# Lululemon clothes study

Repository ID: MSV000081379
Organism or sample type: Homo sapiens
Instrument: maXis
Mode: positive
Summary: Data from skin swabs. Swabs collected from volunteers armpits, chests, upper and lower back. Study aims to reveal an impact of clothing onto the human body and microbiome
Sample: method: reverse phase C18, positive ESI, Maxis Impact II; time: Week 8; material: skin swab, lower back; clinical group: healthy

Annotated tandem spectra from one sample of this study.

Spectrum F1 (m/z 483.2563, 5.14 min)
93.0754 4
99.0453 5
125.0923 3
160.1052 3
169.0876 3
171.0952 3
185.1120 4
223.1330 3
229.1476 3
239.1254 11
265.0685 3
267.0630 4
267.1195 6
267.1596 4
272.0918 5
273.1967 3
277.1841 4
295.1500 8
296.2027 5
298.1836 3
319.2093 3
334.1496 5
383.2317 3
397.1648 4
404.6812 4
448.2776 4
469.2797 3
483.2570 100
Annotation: C23H40NaO9+; most likely C23H40O9 as [M+Na]+. No structure assigned. Another ion of the same compound would help confirm this. Confidence 0.91.

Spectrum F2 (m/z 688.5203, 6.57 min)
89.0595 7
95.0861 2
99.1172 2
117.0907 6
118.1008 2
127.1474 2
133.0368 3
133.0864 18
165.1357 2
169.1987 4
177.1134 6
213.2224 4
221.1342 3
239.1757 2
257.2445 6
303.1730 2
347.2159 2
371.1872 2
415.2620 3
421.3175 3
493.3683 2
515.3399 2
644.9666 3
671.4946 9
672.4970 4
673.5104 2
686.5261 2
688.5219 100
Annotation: Composition C34H74NO12+; not identified further. Likely class: Organooxygen compounds. Confidence 0.94.

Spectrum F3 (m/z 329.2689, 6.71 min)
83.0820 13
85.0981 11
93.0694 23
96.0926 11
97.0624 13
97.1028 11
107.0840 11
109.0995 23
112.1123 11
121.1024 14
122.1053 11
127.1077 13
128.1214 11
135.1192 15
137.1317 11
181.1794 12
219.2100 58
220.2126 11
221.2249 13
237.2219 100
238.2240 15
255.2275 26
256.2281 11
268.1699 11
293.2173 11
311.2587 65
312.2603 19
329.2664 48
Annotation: Composition C19H37O4+; not identified further. Confidence 0.97.

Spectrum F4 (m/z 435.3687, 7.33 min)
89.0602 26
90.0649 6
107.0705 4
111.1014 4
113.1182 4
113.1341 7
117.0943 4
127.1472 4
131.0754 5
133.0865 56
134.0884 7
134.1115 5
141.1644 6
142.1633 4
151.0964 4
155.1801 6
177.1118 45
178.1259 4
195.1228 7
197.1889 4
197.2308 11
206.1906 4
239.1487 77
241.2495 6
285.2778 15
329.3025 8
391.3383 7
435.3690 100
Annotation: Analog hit: Laureth-5 | CCCCCCCCCCCCOCCOCCOCCOCCOCCO | [M+H]+ | delta +28.0313 | +C2H4. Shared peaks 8, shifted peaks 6. So [M+H]+ of C24H50O6. The scaffold is a hypothesis.

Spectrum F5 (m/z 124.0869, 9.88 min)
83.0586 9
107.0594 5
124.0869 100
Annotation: Composition C6H10N3+; not identified further. Confidence 1.00.
